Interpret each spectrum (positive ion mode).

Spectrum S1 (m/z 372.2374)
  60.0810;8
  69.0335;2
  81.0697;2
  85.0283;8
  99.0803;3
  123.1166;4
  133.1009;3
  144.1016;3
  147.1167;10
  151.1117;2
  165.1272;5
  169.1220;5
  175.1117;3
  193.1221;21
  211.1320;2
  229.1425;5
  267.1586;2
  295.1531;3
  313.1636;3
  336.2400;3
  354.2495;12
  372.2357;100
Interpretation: acylcarnitine; CAR 12:2;O2; C19H33NO6; [M+H]+. RT 11.1 min.
Fragment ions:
- 60.0810: C3H10N+
- 69.0335: C4H5O+
- 81.0697: C6H9+
- 85.0283: C4H5O2+
- 99.0803: C6H11O+
- 123.1166: C9H15+
- 133.1009: C10H13+
- 144.1016: C7H14NO2+
- 147.1167: C11H15+
- 151.1117: C10H15O+
- 165.1272: C11H17O+
- 169.1220: C10H17O2+
- 175.1117: C12H15O+ loss of C7H19NO5
- 193.1221: C12H17O2+ loss of C7H17NO4
- 211.1320: C12H19O3+ loss of C7H15NO3
- 229.1425: C12H21O4+ loss of C7H13NO2
- 267.1586: C15H23O4+ loss of C4H11NO2
- 295.1531: C16H23O5+ loss of C3H11NO
- 313.1636: C16H25O6+ loss of C3H9N
- 372.2357: C19H34NO6+ precursor

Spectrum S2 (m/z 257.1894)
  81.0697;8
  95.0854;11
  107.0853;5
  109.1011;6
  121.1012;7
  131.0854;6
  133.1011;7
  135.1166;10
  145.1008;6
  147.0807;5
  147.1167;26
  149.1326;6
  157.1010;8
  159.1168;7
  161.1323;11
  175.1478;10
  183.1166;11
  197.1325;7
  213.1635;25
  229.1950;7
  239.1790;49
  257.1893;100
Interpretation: Ion formula C18H25O+; adduct and structure open. Estimated probability 1.00. RT 11.1 min.
Fragment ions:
- 81.0697: C6H9+ loss of C12H16O
- 95.0854: C7H11+ loss of C11H14O
- 107.0853: C8H11+ loss of C10H14O
- 109.1011: C8H13+ loss of C10H12O
- 121.1012: C9H13+ loss of C9H12O
- 131.0854: C10H11+ loss of C8H14O
- 133.1011: C10H13+ loss of C8H12O
- 135.1166: C10H15+ loss of C8H10O
- 145.1008: C11H13+ loss of C7H12O
- 147.0807: C10H11O+ loss of C8H14
- 147.1167: C11H15+ loss of C7H10O
- 149.1326: C11H17+ loss of C7H8O
- 157.1010: C12H13+ loss of C6H12O
- 159.1168: C12H15+ loss of C6H10O
- 161.1323: C12H17+ loss of C6H8O
- 175.1478: C13H19+ loss of C5H6O
- 183.1166: C14H15+ loss of C4H10O
- 197.1325: C15H17+ loss of C3H8O
- 213.1635: C16H21+ loss of C2H4O
- 229.1950: C17H25+ loss of CO
- 239.1790: C18H23+ loss of H2O
- 257.1893: C18H25O+ precursor

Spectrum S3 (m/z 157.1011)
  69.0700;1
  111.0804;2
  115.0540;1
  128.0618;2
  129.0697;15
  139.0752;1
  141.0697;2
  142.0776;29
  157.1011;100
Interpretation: Ion formula C12H13+; adduct and structure open. Estimated probability 0.99. RT 11.1 min.
Fragment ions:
- 69.0700: C5H9+ loss of C7H4
- 115.0540: C9H7+ loss of C3H6
- 129.0697: C10H9+ loss of C2H4
- 141.0697: C11H9+ loss of CH4
- 142.0776: C11H10+•
- 157.1011: C12H13+ precursor

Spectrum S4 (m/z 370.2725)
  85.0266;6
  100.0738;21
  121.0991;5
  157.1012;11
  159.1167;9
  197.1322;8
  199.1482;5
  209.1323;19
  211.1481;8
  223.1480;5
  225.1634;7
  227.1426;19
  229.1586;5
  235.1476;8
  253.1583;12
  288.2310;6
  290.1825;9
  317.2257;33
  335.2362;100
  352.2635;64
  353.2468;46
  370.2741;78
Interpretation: Ion formula C24H36NO2+; adduct and structure open. Likely class: Steroids and steroid derivatives. Estimated probability 1.00. RT 11.2 min.
Fragment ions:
- 157.1012: C12H13+
- 159.1167: C12H15+
- 197.1322: C15H17+ loss of C9H19NO2
- 199.1482: C15H19+ loss of C9H17NO2
- 209.1323: C16H17+ loss of C8H19NO2
- 211.1481: C16H19+ loss of C8H17NO2
- 223.1480: C17H19+ loss of C7H17NO2
- 225.1634: C17H21+ loss of C7H15NO2
- 227.1426: C16H19O+ loss of C8H17NO
- 229.1586: C16H21O+ loss of C8H15NO
- 253.1583: C18H21O+ loss of C6H15NO
- 288.2310: C19H30NO+ loss of C5H6O
- 317.2257: C24H29+ loss of 2 H2O + NH3
- 335.2362: C24H31O+ loss of H2O + NH3
- 352.2635: C24H34NO+ loss of H2O
- 353.2468: C24H33O2+ loss of NH3
- 370.2741: C24H36NO2+ precursor

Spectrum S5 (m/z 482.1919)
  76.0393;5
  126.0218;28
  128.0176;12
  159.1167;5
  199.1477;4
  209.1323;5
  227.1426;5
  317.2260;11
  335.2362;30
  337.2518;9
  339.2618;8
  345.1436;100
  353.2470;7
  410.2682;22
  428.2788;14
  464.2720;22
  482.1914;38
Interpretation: Unassigned. RT 11.2 min.

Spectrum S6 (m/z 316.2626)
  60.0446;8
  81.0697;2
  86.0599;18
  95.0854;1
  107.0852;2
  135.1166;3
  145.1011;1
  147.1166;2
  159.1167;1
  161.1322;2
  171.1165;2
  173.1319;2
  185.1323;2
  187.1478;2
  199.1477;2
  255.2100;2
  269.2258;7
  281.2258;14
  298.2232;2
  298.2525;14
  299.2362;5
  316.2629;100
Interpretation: Likely formula C21H33NO ([M+H]+, ion C21H34NO+). Estimated probability 0.85. RT 11.2 min.
Chance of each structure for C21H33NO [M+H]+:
- CC12CCC(O)CC1=CCC1C2CCC2(C)C(C3CN3)CCC12: 0.18
- CC1NCC23CCC4C(CC=C5CC(O)CCC54C)C2CCC13: 0.06
- other: 0.76
Fragment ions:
- 60.0446: C2H6NO+
- 81.0697: C6H9+
- 86.0599: C4H8NO+
- 95.0854: C7H11+
- 107.0852: C8H11+
- 135.1166: C10H15+ loss of C11H19NO
- 145.1011: C11H13+ loss of C10H21NO
- 147.1166: C11H15+ loss of C10H19NO
- 159.1167: C12H15+ loss of C9H19NO
- 161.1322: C12H17+ loss of C9H17NO
- 171.1165: C13H15+ loss of C8H19NO
- 173.1319: C13H17+ loss of C8H17NO
- 185.1323: C14H17+ loss of C7H17NO
- 187.1478: C14H19+ loss of C7H15NO
- 199.1477: C15H19+ loss of C6H15NO
- 255.2100: C19H27+ loss of C2H7NO
- 269.2258: C20H29+ loss of CH5NO
- 281.2258: C21H29+ loss of H2O + NH3
- 298.2525: C21H32N+ loss of H2O
- 299.2362: C21H31O+ loss of NH3
- 316.2629: C21H34NO+ precursor

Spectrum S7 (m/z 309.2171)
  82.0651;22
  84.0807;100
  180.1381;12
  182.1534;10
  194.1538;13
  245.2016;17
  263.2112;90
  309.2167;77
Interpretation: Level 4: C17H28N2O3 | [M+H]+. RT 11.2 min.
Fragment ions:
- 82.0651: C5H8N+
- 84.0807: C5H10N+
- 180.1381: C11H18NO+ loss of C6H11NO2
- 182.1534: C11H20NO+ loss of C6H9NO2
- 194.1538: C12H20NO+ loss of C5H9NO2
- 245.2016: C16H25N2+ loss of CH2O2 + H2O
- 263.2112: C16H27N2O+ loss of CH2O2
- 309.2167: C17H29N2O3+ precursor

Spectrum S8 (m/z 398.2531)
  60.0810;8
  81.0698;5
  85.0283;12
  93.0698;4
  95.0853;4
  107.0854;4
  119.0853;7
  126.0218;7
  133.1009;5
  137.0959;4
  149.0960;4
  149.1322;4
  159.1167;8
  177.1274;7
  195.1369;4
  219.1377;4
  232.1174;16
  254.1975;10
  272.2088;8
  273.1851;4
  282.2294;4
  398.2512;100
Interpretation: CAR 14:3;O2, C21H35NO6, [M+H]+; acylcarnitine by its class-specific fragments. RT 11.2 min.
Fragment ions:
- 60.0810: C3H10N+
- 81.0698: C6H9+
- 85.0283: C4H5O2+
- 93.0698: C7H9+
- 95.0853: C7H11+
- 107.0854: C8H11+
- 119.0853: C9H11+
- 133.1009: C10H13+
- 137.0959: C9H13O+
- 149.0960: C10H13O+
- 149.1322: C11H17+
- 159.1167: C12H15+
- 177.1274: C12H17O+
- 195.1369: C12H19O2+
- 219.1377: C14H19O2+ loss of C7H17NO4
- 232.1174: C10H18NO5+ loss of C11H18O
- 273.1851: C18H25O2+ loss of C3H11NO4
- 398.2512: C21H36NO6+ precursor

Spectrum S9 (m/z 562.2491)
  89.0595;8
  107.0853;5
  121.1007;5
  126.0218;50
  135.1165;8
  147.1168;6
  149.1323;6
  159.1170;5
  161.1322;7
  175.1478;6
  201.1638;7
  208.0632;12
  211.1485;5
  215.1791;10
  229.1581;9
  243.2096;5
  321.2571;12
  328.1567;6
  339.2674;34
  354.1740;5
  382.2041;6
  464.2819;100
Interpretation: Level 4: C26H44NO8S2+. RT 11.2 min.
Fragment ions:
- 89.0595: C4H9O2+
- 107.0853: C8H11+
- 121.1007: C9H13+
- 126.0218: C2H8NO3S+
- 135.1165: C10H15+
- 147.1168: C11H15+
- 149.1323: C11H17+
- 159.1170: C12H15+
- 161.1322: C12H17+
- 175.1478: C13H19+
- 201.1638: C15H21+
- 208.0632: C7H14NO4S+
- 211.1485: C16H19+
- 215.1791: C16H23+
- 229.1581: C16H21O+
- 243.2096: C18H27+
- 321.2571: C24H33+
- 328.1567: C16H26NO4S+
- 339.2674: C24H35O+
- 354.1740: C18H28NO4S+
- 382.2041: C20H32NO4S+ loss of C6H12O4S
- 464.2819: C26H42NO4S+ loss of H2O4S

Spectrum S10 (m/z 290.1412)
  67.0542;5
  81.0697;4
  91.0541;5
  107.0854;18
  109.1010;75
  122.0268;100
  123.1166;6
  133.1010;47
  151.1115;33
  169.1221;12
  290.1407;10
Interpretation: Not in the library, but it fragments like 3-hydroxydecanoyl cysteine (CCCCCCCC(O)CC(=O)NC(CS)C(=O)O) offset by -2.0157 = -H2. (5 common, 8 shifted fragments) Formula C13H23NO4S, [M+H]+. The scaffold is a hypothesis. RT 11.3 min.
Fragment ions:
- 67.0542: C5H7+
- 81.0697: C6H9+
- 91.0541: C7H7+ loss of C6H17NO4S
- 107.0854: C8H11+ loss of C5H13NO4S
- 109.1010: C8H13+ loss of C5H11NO4S
- 122.0268: C3H8NO2S+ loss of C10H16O2
- 123.1166: C9H15+ loss of C4H9NO4S
- 133.1010: C10H13+ loss of C3H11NO4S
- 151.1115: C10H15O+ loss of C3H9NO3S
- 290.1407: C13H24NO4S+ precursor

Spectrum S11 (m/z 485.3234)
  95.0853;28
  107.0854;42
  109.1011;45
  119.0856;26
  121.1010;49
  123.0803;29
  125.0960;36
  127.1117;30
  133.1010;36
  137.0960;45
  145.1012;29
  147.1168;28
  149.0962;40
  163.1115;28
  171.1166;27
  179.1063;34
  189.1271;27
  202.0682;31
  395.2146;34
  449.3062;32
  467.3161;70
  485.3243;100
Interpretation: Best ion formula, uncertain: C30H45O5+. Estimated probability 0.78. RT 11.3 min.
Fragment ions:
- 95.0853: C7H11+
- 107.0854: C8H11+
- 109.1011: C8H13+
- 119.0856: C9H11+
- 121.1010: C9H13+
- 123.0803: C8H11O+
- 125.0960: C8H13O+
- 127.1117: C8H15O+
- 133.1010: C10H13+
- 137.0960: C9H13O+
- 145.1012: C11H13+
- 147.1168: C11H15+
- 149.0962: C10H13O+
- 163.1115: C11H15O+
- 171.1166: C13H15+
- 179.1063: C11H15O2+
- 189.1271: C13H17O+
- 449.3062: C30H41O3+ loss of 2 H2O
- 467.3161: C30H43O4+ loss of H2O
- 485.3243: C30H45O5+ precursor

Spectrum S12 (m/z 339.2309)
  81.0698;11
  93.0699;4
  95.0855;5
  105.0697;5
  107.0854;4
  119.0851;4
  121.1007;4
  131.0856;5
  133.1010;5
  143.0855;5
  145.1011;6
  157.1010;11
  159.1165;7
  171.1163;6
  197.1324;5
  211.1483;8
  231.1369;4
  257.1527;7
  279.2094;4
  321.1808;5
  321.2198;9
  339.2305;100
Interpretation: Ion formula C23H31O2+; adduct and structure open. Likely class: Steroids and steroid derivatives. Estimated probability 1.00. RT 11.3 min.
Chance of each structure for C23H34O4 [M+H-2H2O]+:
- Calcitroate, C=C1C(=CC=C2CCCC3(C)C2CCC3C(C)CC(=O)O)CC(O)CC1O: 0.13
- CC(CC(=O)O)C1CCC2C3C(=O)CC4CC(=O)CCC4(C)C3CCC12C: 0.08
- other: 0.79
Fragment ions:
- 81.0698: C6H9+
- 93.0699: C7H9+
- 95.0855: C7H11+
- 105.0697: C8H9+
- 107.0854: C8H11+
- 119.0851: C9H11+
- 121.1007: C9H13+
- 131.0856: C10H11+
- 133.1010: C10H13+
- 143.0855: C11H11+ loss of C12H20O2
- 145.1011: C11H13+ loss of C12H18O2
- 157.1010: C12H13+ loss of C11H18O2
- 159.1165: C12H15+ loss of C11H16O2
- 171.1163: C13H15+ loss of C10H16O2
- 197.1324: C15H17+ loss of C8H14O2
- 211.1483: C16H19+ loss of C7H12O2
- 231.1369: C15H19O2+ loss of C8H12
- 257.1527: C17H21O2+ loss of C6H10
- 279.2094: C21H27+ loss of C2H4O2
- 321.2198: C23H29O+ loss of H2O
- 339.2305: C23H31O2+ precursor

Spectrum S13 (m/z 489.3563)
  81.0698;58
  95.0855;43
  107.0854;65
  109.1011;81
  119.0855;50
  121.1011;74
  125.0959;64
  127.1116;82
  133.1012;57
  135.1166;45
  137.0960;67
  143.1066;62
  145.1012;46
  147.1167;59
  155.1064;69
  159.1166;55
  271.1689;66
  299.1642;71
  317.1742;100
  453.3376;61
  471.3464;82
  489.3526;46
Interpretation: Ion formula C30H49O5+; adduct and structure open. Likely class: Prenol lipids. Estimated probability 1.00. RT 11.3 min.
Fragment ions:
- 81.0698: C6H9+
- 95.0855: C7H11+
- 107.0854: C8H11+
- 109.1011: C8H13+
- 119.0855: C9H11+
- 121.1011: C9H13+
- 125.0959: C8H13O+
- 127.1116: C8H15O+
- 133.1012: C10H13+
- 135.1166: C10H15+
- 137.0960: C9H13O+
- 143.1066: C8H15O2+
- 145.1012: C11H13+
- 147.1167: C11H15+
- 155.1064: C9H15O2+
- 159.1166: C12H15+
- 271.1689: C18H23O2+
- 317.1742: C19H25O4+ loss of C11H24O
- 471.3464: C30H47O4+ loss of H2O
- 489.3526: C30H49O5+ precursor

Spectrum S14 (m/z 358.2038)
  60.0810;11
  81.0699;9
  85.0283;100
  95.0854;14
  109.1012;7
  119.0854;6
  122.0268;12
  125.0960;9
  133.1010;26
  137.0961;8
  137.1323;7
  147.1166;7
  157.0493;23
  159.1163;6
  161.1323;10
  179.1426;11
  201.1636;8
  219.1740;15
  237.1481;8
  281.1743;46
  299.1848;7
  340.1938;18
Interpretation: C18H32NO4S+ fits the precursor and fragments; [M+H]+ of C18H31NO4S. Structure not assigned. RT 11.3 min.
Fragment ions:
- 60.0810: C3H10N+
- 81.0699: C6H9+
- 85.0283: C4H5O2+
- 95.0854: C7H11+
- 109.1012: C8H13+
- 119.0854: C9H11+
- 122.0268: C3H8NO2S+
- 125.0960: C8H13O+
- 133.1010: C10H13+
- 137.0961: C9H13O+
- 137.1323: C10H17+
- 147.1166: C11H15+
- 157.0493: C7H9O4+
- 159.1163: C12H15+ loss of C6H17NO4S
- 161.1323: C12H17+ loss of C6H15NO4S
- 179.1426: C12H19O+ loss of C6H13NO3S
- 201.1636: C15H21+ loss of C3H11NO4S
- 219.1740: C15H23O+ loss of C3H9NO3S
- 237.1481: C14H21O3+ loss of C4H11NOS
- 281.1743: C16H25O4+ loss of C2H7NS
- 340.1938: C18H30NO3S+ loss of H2O

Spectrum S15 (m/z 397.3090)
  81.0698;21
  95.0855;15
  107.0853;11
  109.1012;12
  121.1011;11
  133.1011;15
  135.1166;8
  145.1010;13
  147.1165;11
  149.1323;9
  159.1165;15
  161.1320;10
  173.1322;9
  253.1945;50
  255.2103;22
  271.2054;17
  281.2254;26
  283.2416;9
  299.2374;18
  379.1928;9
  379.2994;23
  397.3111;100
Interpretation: Ion formula C27H41O2+; adduct and structure open. Likely class: Steroids and steroid derivatives. Estimated probability 1.00. RT 11.4 min.
Fragment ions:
- 81.0698: C6H9+
- 95.0855: C7H11+
- 107.0853: C8H11+
- 109.1012: C8H13+
- 121.1011: C9H13+
- 133.1011: C10H13+
- 135.1166: C10H15+
- 145.1010: C11H13+
- 147.1165: C11H15+
- 149.1323: C11H17+
- 159.1165: C12H15+
- 161.1320: C12H17+
- 173.1322: C13H17+
- 253.1945: C19H25+ loss of C8H16O2
- 255.2103: C19H27+ loss of C8H14O2
- 271.2054: C19H27O+ loss of C8H14O
- 281.2254: C21H29+ loss of C6H12O2
- 283.2416: C21H31+ loss of C6H10O2
- 299.2374: C21H31O+ loss of C6H10O
- 379.2994: C27H39O+ loss of H2O
- 397.3111: C27H41O2+ precursor

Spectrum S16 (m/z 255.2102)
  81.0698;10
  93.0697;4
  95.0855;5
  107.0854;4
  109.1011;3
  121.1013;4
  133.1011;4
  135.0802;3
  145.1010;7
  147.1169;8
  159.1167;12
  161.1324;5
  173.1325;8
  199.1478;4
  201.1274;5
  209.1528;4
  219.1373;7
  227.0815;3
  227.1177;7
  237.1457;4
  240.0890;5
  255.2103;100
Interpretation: Ion formula C19H27+; adduct and structure open. Estimated probability 1.00. RT 11.4 min.
Fragment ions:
- 81.0698: C6H9+ loss of C13H18
- 93.0697: C7H9+ loss of C12H18
- 95.0855: C7H11+ loss of C12H16
- 107.0854: C8H11+ loss of C11H16
- 109.1011: C8H13+ loss of C11H14
- 121.1013: C9H13+ loss of C10H14
- 133.1011: C10H13+ loss of C9H14
- 145.1010: C11H13+ loss of C8H14
- 147.1169: C11H15+ loss of C8H12
- 159.1167: C12H15+ loss of C7H12
- 161.1324: C12H17+ loss of C7H10
- 173.1325: C13H17+ loss of C6H10
- 199.1478: C15H19+ loss of C4H8
- 255.2103: C19H27+ precursor

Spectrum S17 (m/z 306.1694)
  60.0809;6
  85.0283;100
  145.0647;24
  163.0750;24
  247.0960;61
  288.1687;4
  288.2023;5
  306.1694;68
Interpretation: Ion formula C17H24NO4+; adduct and structure open. Estimated probability 1.00. RT 11.4 min.
Fragment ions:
- 60.0809: C3H10N+
- 85.0283: C4H5O2+
- 145.0647: C10H9O+ loss of C7H15NO3
- 163.0750: C10H11O2+ loss of C7H13NO2
- 247.0960: C14H15O4+ loss of C3H9N
- 306.1694: C17H24NO4+ precursor

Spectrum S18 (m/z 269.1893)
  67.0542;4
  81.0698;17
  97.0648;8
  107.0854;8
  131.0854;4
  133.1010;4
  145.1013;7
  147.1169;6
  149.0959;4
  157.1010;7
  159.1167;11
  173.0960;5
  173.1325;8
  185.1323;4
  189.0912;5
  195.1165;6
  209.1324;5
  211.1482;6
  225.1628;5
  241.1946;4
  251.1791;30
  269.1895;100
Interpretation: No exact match. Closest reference: Dehydroepiandrosterone, CC12CCC3C(CC=C4CC(O)CCC43C)C1CCC2=O ([M+H-H2O]+ 271.2056), shifted by -2.0157 (-H2). 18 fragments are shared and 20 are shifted. Ion formula C19H25O+. The link is tentative. RT 11.4 min.
Fragment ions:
- 67.0542: C5H7+
- 81.0698: C6H9+ loss of C13H16O
- 97.0648: C6H9O+ loss of C13H16
- 107.0854: C8H11+ loss of C11H14O
- 131.0854: C10H11+ loss of C9H14O
- 133.1010: C10H13+ loss of C9H12O
- 145.1013: C11H13+ loss of C8H12O
- 147.1169: C11H15+ loss of C8H10O
- 149.0959: C10H13O+ loss of C9H12
- 157.1010: C12H13+ loss of C7H12O
- 159.1167: C12H15+ loss of C7H10O
- 173.0960: C12H13O+ loss of C7H12
- 173.1325: C13H17+ loss of C6H8O
- 185.1323: C14H17+ loss of C5H8O
- 195.1165: C15H15+ loss of C4H10O
- 209.1324: C16H17+ loss of C3H8O
- 211.1482: C16H19+ loss of C3H6O
- 225.1628: C17H21+ loss of C2H4O
- 241.1946: C18H25+ loss of CO
- 251.1791: C19H23+ loss of H2O
- 269.1895: C19H25O+ precursor

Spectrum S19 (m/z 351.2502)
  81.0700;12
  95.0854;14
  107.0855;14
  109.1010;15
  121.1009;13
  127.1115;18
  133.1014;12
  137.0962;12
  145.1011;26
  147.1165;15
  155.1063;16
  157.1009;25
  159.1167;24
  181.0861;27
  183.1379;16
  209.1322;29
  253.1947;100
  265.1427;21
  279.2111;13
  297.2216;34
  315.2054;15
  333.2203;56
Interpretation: Likely formula C21H34O4 ([M+H]+, ion C21H35O4+). Likely class: Steroids and steroid derivatives. Estimated probability 0.92. RT 11.5 min.
Fragment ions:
- 81.0700: C6H9+
- 95.0854: C7H11+
- 107.0855: C8H11+
- 109.1010: C8H13+
- 121.1009: C9H13+
- 127.1115: C8H15O+
- 133.1014: C10H13+
- 137.0962: C9H13O+
- 145.1011: C11H13+
- 147.1165: C11H15+
- 155.1063: C9H15O2+ loss of C12H20O2
- 157.1009: C12H13+ loss of C9H22O4
- 159.1167: C12H15+ loss of C9H20O4
- 181.0861: C10H13O3+ loss of C11H22O
- 183.1379: C11H19O2+ loss of C10H16O2
- 253.1947: C19H25+ loss of C2H10O4
- 265.1427: C15H21O4+ loss of C6H14
- 279.2111: C21H27+ loss of H8O4
- 297.2216: C21H29O+ loss of 3 H2O

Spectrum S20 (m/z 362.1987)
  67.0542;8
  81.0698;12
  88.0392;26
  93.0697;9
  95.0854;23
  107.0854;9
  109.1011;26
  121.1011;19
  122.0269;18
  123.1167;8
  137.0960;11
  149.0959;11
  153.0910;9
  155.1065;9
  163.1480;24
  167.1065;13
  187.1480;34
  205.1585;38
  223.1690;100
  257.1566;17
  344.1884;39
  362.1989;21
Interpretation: Best ion formula, uncertain: C17H32NO5S+. Estimated probability 0.81. RT 11.5 min.
Fragment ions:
- 67.0542: C5H7+
- 81.0698: C6H9+
- 88.0392: C3H6NO2+
- 93.0697: C7H9+
- 95.0854: C7H11+
- 107.0854: C8H11+
- 109.1011: C8H13+
- 121.1011: C9H13+
- 122.0269: C3H8NO2S+
- 123.1167: C9H15+
- 137.0960: C9H13O+
- 149.0959: C10H13O+
- 153.0910: C9H13O2+
- 155.1065: C9H15O2+
- 163.1480: C12H19+ loss of C5H13NO5S
- 167.1065: C10H15O2+ loss of C7H17NO3S
- 187.1480: C14H19+ loss of C3H13NO5S
- 205.1585: C14H21O+ loss of C3H11NO4S
- 223.1690: C14H23O2+ loss of C3H9NO3S
- 257.1566: C14H25O2S+ loss of C3H7NO3
- 344.1884: C17H30NO4S+ loss of H2O
- 362.1989: C17H32NO5S+ precursor

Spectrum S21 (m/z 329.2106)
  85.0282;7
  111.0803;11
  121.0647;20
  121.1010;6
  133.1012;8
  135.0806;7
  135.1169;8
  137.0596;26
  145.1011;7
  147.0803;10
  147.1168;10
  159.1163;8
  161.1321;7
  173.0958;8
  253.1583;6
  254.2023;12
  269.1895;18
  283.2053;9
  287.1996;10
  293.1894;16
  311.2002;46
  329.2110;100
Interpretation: Ion formula C21H29O3+; adduct and structure open. Estimated probability 1.00. RT 11.5 min.
Fragment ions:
- 85.0282: C4H5O2+
- 111.0803: C7H11O+
- 121.0647: C8H9O+
- 121.1010: C9H13+
- 133.1012: C10H13+ loss of C11H16O3
- 135.0806: C9H11O+ loss of C12H18O2
- 135.1169: C10H15+ loss of C11H14O3
- 137.0596: C8H9O2+ loss of C13H20O
- 145.1011: C11H13+ loss of C10H16O3
- 147.0803: C10H11O+ loss of C11H18O2
- 147.1168: C11H15+ loss of C10H14O3
- 159.1163: C12H15+ loss of C9H14O3
- 161.1321: C12H17+ loss of C9H12O3
- 173.0958: C12H13O+ loss of C9H16O2
- 253.1583: C18H21O+ loss of C3H8O2
- 254.2023: C19H26+•
- 269.1895: C19H25O+ loss of C2H4O2
- 283.2053: C20H27O+ loss of CH2O2
- 287.1996: C19H27O2+ loss of C2H2O
- 293.1894: C21H25O+ loss of 2 H2O
- 311.2002: C21H27O2+ loss of H2O
- 329.2110: C21H29O3+ precursor

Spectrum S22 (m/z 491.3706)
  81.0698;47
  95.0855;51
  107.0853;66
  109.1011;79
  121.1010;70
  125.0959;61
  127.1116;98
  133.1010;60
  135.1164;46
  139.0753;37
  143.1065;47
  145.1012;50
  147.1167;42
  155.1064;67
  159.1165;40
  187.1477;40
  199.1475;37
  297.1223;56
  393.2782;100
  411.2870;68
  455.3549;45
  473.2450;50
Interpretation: Ion formula C30H51O5+; adduct and structure open. Estimated probability 1.00. RT 11.5 min.
Fragment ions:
- 81.0698: C6H9+
- 95.0855: C7H11+
- 107.0853: C8H11+
- 109.1011: C8H13+
- 121.1010: C9H13+
- 125.0959: C8H13O+
- 127.1116: C8H15O+
- 133.1010: C10H13+
- 135.1164: C10H15+
- 139.0753: C8H11O2+
- 143.1065: C8H15O2+
- 145.1012: C11H13+
- 147.1167: C11H15+
- 155.1064: C9H15O2+
- 159.1165: C12H15+
- 187.1477: C14H19+
- 199.1475: C15H19+
- 393.2782: C27H37O2+ loss of C3H14O3

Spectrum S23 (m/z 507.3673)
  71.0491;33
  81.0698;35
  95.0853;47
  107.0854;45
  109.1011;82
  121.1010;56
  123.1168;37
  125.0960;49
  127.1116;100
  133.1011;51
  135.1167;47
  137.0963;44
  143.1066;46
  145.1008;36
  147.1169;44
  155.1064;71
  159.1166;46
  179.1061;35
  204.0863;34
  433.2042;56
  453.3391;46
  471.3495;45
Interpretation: Ion formula C30H51O6+; adduct and structure open. Likely class: Prenol lipids. Estimated probability 0.96. RT 11.6 min.
Fragment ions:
- 71.0491: C4H7O+
- 81.0698: C6H9+
- 95.0853: C7H11+
- 107.0854: C8H11+
- 109.1011: C8H13+
- 121.1010: C9H13+
- 123.1168: C9H15+
- 125.0960: C8H13O+
- 127.1116: C8H15O+
- 133.1011: C10H13+
- 135.1167: C10H15+
- 137.0963: C9H13O+
- 143.1066: C8H15O2+
- 145.1008: C11H13+
- 147.1169: C11H15+
- 155.1064: C9H15O2+
- 159.1166: C12H15+
- 179.1061: C11H15O2+

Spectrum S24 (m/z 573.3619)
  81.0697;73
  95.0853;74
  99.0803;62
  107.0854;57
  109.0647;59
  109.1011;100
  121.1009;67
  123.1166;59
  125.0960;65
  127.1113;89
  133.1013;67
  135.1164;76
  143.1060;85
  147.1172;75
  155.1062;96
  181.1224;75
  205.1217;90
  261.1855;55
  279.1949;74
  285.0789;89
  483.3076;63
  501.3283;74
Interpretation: Ion formula C30H53O10+; adduct and structure open. Another ion of the same compound would help confirm this. Estimated probability 0.92. RT 11.6 min.
Fragment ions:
- 81.0697: C6H9+
- 95.0853: C7H11+
- 99.0803: C6H11O+
- 107.0854: C8H11+
- 109.0647: C7H9O+
- 109.1011: C8H13+
- 121.1009: C9H13+
- 123.1166: C9H15+
- 125.0960: C8H13O+
- 127.1113: C8H15O+
- 133.1013: C10H13+
- 135.1164: C10H15+
- 143.1060: C8H15O2+
- 147.1172: C11H15+
- 155.1062: C9H15O2+
- 181.1224: C11H17O2+
- 205.1217: C13H17O2+
- 261.1855: C17H25O2+
- 279.1949: C17H27O3+

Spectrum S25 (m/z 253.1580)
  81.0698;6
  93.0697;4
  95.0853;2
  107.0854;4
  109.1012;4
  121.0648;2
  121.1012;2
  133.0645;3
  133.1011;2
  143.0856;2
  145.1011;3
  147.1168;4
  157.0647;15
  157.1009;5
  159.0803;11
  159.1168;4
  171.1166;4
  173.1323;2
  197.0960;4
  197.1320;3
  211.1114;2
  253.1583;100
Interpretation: Ion formula C18H21O+; adduct and structure open. Estimated probability 1.00. RT 11.6 min.
Fragment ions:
- 81.0698: C6H9+ loss of C12H12O
- 93.0697: C7H9+ loss of C11H12O
- 95.0853: C7H11+ loss of C11H10O
- 107.0854: C8H11+ loss of C10H10O
- 109.1012: C8H13+ loss of C10H8O
- 121.0648: C8H9O+ loss of C10H12
- 121.1012: C9H13+ loss of C9H8O
- 133.0645: C9H9O+ loss of C9H12
- 133.1011: C10H13+ loss of C8H8O
- 143.0856: C11H11+ loss of C7H10O
- 145.1011: C11H13+ loss of C7H8O
- 147.1168: C11H15+ loss of C7H6O
- 157.0647: C11H9O+ loss of C7H12
- 157.1009: C12H13+ loss of C6H8O
- 159.0803: C11H11O+ loss of C7H10
- 159.1168: C12H15+ loss of C6H6O
- 171.1166: C13H15+ loss of C5H6O
- 173.1323: C13H17+ loss of C5H4O
- 197.0960: C14H13O+ loss of C4H8
- 197.1320: C15H17+ loss of C3H4O
- 211.1114: C15H15O+ loss of C3H6
- 253.1583: C18H21O+ precursor

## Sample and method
Source: Homo sapiens
Preparation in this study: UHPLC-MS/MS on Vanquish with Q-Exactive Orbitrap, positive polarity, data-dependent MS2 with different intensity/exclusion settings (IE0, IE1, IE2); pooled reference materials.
Material: meconium
Method: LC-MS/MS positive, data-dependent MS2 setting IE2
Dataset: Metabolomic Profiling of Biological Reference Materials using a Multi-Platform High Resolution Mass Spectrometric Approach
